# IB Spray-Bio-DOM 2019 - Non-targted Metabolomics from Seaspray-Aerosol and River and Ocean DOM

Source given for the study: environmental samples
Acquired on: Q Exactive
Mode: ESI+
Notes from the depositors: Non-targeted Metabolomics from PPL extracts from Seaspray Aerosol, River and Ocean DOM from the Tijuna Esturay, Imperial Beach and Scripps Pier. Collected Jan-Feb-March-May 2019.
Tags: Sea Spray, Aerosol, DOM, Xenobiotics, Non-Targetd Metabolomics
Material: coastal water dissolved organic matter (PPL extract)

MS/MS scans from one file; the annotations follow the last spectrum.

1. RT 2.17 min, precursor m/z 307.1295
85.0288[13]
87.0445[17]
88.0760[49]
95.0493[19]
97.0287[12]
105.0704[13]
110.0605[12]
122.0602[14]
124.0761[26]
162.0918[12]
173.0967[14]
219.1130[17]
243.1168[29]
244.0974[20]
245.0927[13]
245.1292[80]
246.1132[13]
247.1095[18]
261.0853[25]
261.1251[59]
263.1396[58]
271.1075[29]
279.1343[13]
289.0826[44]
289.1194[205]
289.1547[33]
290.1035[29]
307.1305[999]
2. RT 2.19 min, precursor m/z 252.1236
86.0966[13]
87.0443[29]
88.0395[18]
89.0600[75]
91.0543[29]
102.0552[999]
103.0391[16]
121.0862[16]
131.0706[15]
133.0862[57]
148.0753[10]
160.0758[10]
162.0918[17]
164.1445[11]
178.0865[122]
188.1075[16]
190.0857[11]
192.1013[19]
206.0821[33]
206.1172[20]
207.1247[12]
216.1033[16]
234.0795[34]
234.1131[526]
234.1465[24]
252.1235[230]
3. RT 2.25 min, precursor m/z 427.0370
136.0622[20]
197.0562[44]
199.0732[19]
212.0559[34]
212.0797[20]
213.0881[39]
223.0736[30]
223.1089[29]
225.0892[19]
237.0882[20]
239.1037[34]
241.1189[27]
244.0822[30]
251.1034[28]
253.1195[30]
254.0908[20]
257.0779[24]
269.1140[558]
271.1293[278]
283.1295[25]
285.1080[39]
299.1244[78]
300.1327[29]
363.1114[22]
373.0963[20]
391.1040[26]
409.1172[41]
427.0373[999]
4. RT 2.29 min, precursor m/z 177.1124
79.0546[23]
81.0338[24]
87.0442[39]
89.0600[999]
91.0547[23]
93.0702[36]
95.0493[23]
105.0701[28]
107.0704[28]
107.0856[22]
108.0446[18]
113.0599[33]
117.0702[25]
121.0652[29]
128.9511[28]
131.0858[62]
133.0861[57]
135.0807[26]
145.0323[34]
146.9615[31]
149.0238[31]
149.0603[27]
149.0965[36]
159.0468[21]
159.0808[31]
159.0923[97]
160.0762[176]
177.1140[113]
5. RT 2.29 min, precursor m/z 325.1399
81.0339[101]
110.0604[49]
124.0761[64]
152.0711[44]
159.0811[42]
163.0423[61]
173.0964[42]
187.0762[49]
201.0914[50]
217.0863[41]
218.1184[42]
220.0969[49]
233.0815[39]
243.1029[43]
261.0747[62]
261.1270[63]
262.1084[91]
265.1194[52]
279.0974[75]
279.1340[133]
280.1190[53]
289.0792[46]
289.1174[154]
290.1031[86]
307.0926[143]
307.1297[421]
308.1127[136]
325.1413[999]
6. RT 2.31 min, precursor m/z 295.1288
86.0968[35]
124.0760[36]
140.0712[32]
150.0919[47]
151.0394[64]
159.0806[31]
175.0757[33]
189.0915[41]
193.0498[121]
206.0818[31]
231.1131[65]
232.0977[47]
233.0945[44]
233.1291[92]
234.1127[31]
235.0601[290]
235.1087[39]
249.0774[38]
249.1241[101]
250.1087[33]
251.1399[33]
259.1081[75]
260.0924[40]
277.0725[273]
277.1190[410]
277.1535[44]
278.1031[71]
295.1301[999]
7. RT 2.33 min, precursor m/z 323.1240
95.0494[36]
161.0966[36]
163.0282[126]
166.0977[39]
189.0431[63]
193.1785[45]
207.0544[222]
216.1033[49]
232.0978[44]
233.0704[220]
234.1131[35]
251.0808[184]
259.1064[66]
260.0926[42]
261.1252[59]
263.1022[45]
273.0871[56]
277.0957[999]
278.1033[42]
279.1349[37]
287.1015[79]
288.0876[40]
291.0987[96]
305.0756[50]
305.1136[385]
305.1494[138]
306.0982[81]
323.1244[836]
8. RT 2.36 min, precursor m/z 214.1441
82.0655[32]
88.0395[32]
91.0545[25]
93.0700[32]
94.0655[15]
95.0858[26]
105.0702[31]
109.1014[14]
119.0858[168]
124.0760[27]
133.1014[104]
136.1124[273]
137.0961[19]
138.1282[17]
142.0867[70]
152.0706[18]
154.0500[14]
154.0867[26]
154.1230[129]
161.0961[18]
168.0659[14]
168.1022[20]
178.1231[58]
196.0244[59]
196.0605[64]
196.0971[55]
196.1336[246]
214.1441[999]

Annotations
1 (307.1295): The ion is C15H19N2O5+.
Assigned peaks: 85.0288: C4H5O2+; 87.0445: C4H7O2+; 88.0760: C4H10NO+; 95.0493: C6H7O+; 97.0287: C5H5O2+; 105.0704: C8H9+; 110.0605: C6H8NO+; 122.0602: C7H8NO+; 124.0761: C7H10NO+; 162.0918: C10H12NO+; 173.0967: C12H13O+; 219.1130: C12H15N2O2+ (loss of C3H4O3); 244.0974: C14H14NO3+ (loss of CH5NO2); 245.0927: C13H13N2O3+ (loss of C2H6O2); 245.1292: C14H17N2O2+ (loss of CH2O3); 246.1132: C14H16NO3+ (loss of CH3NO2); 263.1396: C14H19N2O3+ (loss of CO2); 271.1075: C15H15N2O3+ (loss of 2 H2O); 279.1343: C14H19N2O4+ (loss of CO); 289.1194: C15H17N2O4+ (loss of H2O); 290.1035: C15H16NO5+ (loss of NH3); 307.1305: C15H19N2O5+ (precursor)
2 (252.1236): The ion is C13H18NO4+.
Assigned peaks: 89.0600: C4H9O2+; 102.0552: C4H8NO2+; 178.0865: C10H12NO2+ (loss of C3H6O2); 234.1131: C13H16NO3+ (loss of H2O); 252.1235: C13H18NO4+ (precursor)
3 (427.0370): Not annotated.
4 (177.1124): The ion is C8H17O4+.
Assigned peaks: 89.0600: C4H9O2+ (loss of C4H8O2); 177.1140: C8H17O4+ (precursor)
5 (325.1399): The ion is C15H21N2O6+.
Assigned peaks: 81.0339: C5H5O+; 110.0604: C6H8NO+; 124.0761: C7H10NO+; 152.0711: C8H10NO2+; 159.0811: C11H11O+; 173.0964: C12H13O+; 187.0762: C12H11O2+; 201.0914: C13H13O2+; 217.0863: C13H13O3+; 218.1184: C13H16NO2+; 220.0969: C12H14NO3+; 233.0815: C13H13O4+ (loss of C2H8N2O2); 262.1084: C14H16NO4+ (loss of CH5NO2); 265.1194: C13H17N2O4+ (loss of C2H4O2); 279.0974: C13H15N2O5+ (loss of C2H6O); 279.1340: C14H19N2O4+ (loss of CH2O2); 280.1190: C14H18NO5+ (loss of CH3NO); 290.1031: C15H16NO5+ (loss of H2O + NH3); 307.1297: C15H19N2O5+ (loss of H2O); 308.1127: C15H18NO6+ (loss of NH3); 325.1413: C15H21N2O6+ (precursor)
6 (295.1288): The ion is C14H19N2O5+.
Assigned peaks: 86.0968: C5H12N+; 124.0760: C7H10NO+; 140.0712: C7H10NO2+; 150.0919: C9H12NO+; 151.0394: C8H7O3+; 159.0806: C11H11O+; 175.0757: C11H11O2+; 189.0915: C12H13O2+; 193.0498: C10H9O4+; 206.0818: C11H12NO3+ (loss of C3H7NO2); 231.1131: C13H15N2O2+ (loss of CH2O2 + H2O); 232.0977: C13H14NO3+ (loss of CH5NO2); 233.1291: C13H17N2O2+ (loss of CH2O3); 234.1127: C13H16NO3+ (loss of CH3NO2); 235.0601: C12H11O5+ (loss of C2H8N2); 235.1087: C12H15N2O3+ (loss of C2H4O2); 249.1241: C13H17N2O3+ (loss of CH2O2); 250.1087: C13H16NO4+ (loss of CH3NO); 251.1399: C13H19N2O3+ (loss of CO2); 259.1081: C14H15N2O3+ (loss of 2 H2O); 260.0924: C14H14NO4+ (loss of H2O + NH3); 277.1190: C14H17N2O4+ (loss of H2O); 278.1031: C14H16NO5+ (loss of NH3); 295.1301: C14H19N2O5+ (precursor)
7 (323.1240): The ion is C15H19N2O6+.
Assigned peaks: 216.1033: C13H14NO2+; 232.0978: C13H14NO3+ (loss of C2H5NO3); 260.0926: C14H14NO4+ (loss of CH5NO2); 263.1022: C13H15N2O4+ (loss of C2H4O2); 273.0871: C14H13N2O4+ (loss of CH6O2); 277.0957: C14H15NO5+•; 278.1033: C14H16NO5+ (loss of CH3NO); 291.0987: C14H15N2O5+ (loss of CH4O); 305.1136: C15H17N2O5+ (loss of H2O); 306.0982: C15H16NO6+ (loss of NH3); 323.1244: C15H19N2O6+ (precursor)
8 (214.1441): The ion is C11H20NO3+.
Assigned peaks: 82.0655: C5H8N+; 88.0395: C3H6NO2+; 91.0545: C7H7+; 93.0700: C7H9+; 94.0655: C6H8N+; 95.0858: C7H11+; 105.0702: C8H9+; 109.1014: C8H13+; 119.0858: C9H11+ (loss of C2H9NO3); 124.0760: C7H10NO+ (loss of C4H10O2); 136.1124: C9H14N+ (loss of C2H6O3); 137.0961: C9H13O+ (loss of C2H7NO2); 138.1282: C9H16N+ (loss of C2H4O3); 142.0867: C7H12NO2+ (loss of C4H8O); 152.0706: C8H10NO2+ (loss of C3H10O); 154.0867: C8H12NO2+ (loss of C3H8O); 154.1230: C9H16NO+ (loss of C2H4O2); 161.0961: C11H13O+ (loss of 2 H2O + NH3); 168.1022: C9H14NO2+ (loss of C2H6O); 178.1231: C11H16NO+ (loss of 2 H2O); 196.1336: C11H18NO2+ (loss of H2O); 214.1441: C11H20NO3+ (precursor)
